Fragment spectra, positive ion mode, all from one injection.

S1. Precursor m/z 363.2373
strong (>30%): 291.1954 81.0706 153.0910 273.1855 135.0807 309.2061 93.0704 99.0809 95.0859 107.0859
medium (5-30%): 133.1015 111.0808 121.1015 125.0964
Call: Ion C18H35O7+, likely [M+H]+ of C18H34O7; structure open. Elutes at 232 s.
Fragment ions: 81.0706 = C6H9+; 93.0704 = C7H9+; 95.0859 = C7H11+; 99.0809 = C6H11O+; 107.0859 = C8H11+; 111.0808 = C7H11O+; 125.0964 = C8H13O+; 135.0807 = C9H11O+; 153.0910 = C9H13O2+; 273.1855 = C18H25O2+ loss of H10O5; 291.1954 = C18H27O3+ loss of H8O4; 309.2061 = C18H29O4+ loss of 3 H2O

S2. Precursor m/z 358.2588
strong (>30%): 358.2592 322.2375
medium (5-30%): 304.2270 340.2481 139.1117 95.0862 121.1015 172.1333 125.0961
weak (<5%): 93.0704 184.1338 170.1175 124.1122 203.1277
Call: Ion C19H36NO5+, likely [M+H]+ of C19H35NO5; structure open. Elutes at 238 s.
Fragment ions: 93.0704 = C7H9+; 95.0862 = C7H11+; 124.1122 = C8H14N+; 125.0961 = C8H13O+; 139.1117 = C9H15O+; 170.1175 = C9H16NO2+; 172.1333 = C9H18NO2+; 184.1338 = C10H18NO2+; 203.1277 = C10H19O4+; 304.2270 = C19H30NO2+ loss of 3 H2O; 322.2375 = C19H32NO3+ loss of 2 H2O; 340.2481 = C19H34NO4+ loss of H2O; 358.2592 = C19H36NO5+ precursor

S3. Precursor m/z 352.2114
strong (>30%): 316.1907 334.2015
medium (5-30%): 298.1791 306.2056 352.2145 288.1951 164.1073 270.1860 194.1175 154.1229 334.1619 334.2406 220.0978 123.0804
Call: The ion is C19H30NO5+. Elutes at 246 s.
Fragment ions: 123.0804 = C8H11O+; 154.1229 = C9H16NO+; 164.1073 = C10H14NO+; 194.1175 = C11H16NO2+; 220.0978 = C12H14NO3+; 270.1860 = C18H24NO+ loss of CH6O4; 298.1791 = C16H26O5+•; 316.1907 = C19H26NO3+ loss of 2 H2O; 334.2015 = C19H28NO4+ loss of H2O; 352.2145 = C19H30NO5+ precursor

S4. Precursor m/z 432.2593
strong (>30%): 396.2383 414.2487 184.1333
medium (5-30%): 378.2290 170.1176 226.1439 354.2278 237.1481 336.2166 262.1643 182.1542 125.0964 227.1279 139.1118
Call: C21H38NO8+ fits the precursor and fragments; [M+H]+ of C21H37NO8. Structure not assigned. Elutes at 249 s.
Fragment ions: 125.0964 = C8H13O+; 139.1118 = C9H15O+; 170.1176 = C9H16NO2+; 182.1542 = C11H20NO+; 184.1333 = C10H18NO2+; 226.1439 = C12H20NO3+; 227.1279 = C12H19O4+; 354.2278 = C19H32NO5+ loss of C2H6O3; 378.2290 = C21H32NO5+ loss of 3 H2O; 396.2383 = C21H34NO6+ loss of 2 H2O; 414.2487 = C21H36NO7+ loss of H2O

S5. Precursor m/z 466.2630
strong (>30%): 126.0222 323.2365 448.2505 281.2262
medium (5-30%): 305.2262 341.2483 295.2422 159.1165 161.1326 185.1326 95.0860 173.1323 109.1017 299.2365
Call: The ion is C25H40NO5S+. Likely class: Steroids and steroid derivatives. Elutes at 253 s.
Fragment ions: 95.0860 = C7H11+; 109.1017 = C8H13+; 126.0222 = C2H8NO3S+; 159.1165 = C12H15+; 161.1326 = C12H17+; 173.1323 = C13H17+; 185.1326 = C14H17+; 281.2262 = C21H29+; 295.2422 = C22H31+; 305.2262 = C23H29+; 341.2483 = C23H33O2+

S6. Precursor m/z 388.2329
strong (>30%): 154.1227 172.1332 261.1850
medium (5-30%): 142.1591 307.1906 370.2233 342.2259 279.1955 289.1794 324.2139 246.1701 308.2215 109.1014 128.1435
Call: Ion C19H34NO7+, likely [M+H]+ of C19H33NO7; structure open. Elutes at 263 s.
Fragment ions: 109.1014 = C8H13+; 128.1435 = C8H18N+; 142.1591 = C9H20N+; 154.1227 = C9H16NO+; 172.1332 = C9H18NO2+; 246.1701 = C12H24NO4+; 261.1850 = C17H25O2+; 279.1955 = C17H27O3+; 307.1906 = C18H27O4+ loss of CH7NO3; 370.2233 = C19H32NO6+ loss of H2O

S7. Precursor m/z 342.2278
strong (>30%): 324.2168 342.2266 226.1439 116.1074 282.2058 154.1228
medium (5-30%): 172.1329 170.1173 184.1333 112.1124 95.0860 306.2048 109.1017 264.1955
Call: The ion is C18H32NO5+. Elutes at 266 s.
Fragment ions: 95.0860 = C7H11+; 109.1017 = C8H13+; 112.1124 = C7H14N+; 116.1074 = C6H14NO+; 154.1228 = C9H16NO+; 170.1173 = C9H16NO2+; 172.1329 = C9H18NO2+; 184.1333 = C10H18NO2+; 226.1439 = C12H20NO3+; 264.1955 = C16H26NO2+ loss of C2H6O3; 324.2168 = C18H30NO4+ loss of H2O; 342.2266 = C18H32NO5+ precursor

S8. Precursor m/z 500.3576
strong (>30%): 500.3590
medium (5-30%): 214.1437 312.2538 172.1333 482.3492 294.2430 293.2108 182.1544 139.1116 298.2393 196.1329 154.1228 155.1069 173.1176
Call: Ion formula probably C27H50NO7+. Elutes at 267 s.
Fragment ions: 139.1116 = C9H15O+; 154.1228 = C9H16NO+; 155.1069 = C9H15O2+; 172.1333 = C9H18NO2+; 173.1176 = C9H17O3+; 182.1544 = C11H20NO+; 196.1329 = C11H18NO2+; 214.1437 = C11H20NO3+; 294.2430 = C18H32NO2+; 298.2393 = C17H32NO3+; 312.2538 = C18H34NO3+; 482.3492 = C27H48NO6+ loss of H2O; 500.3590 = C27H50NO7+ precursor

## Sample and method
Source: Mus musculus
Acquired on: Q Exactive
Method: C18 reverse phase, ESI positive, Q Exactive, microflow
Material: feces
Extract: methanol-water (4:1)
Treatment: iron-supplemented diet (0.6% Fe)
Health: healthy
Time: day 61
Project: 09182020 Mouse diet study microflow
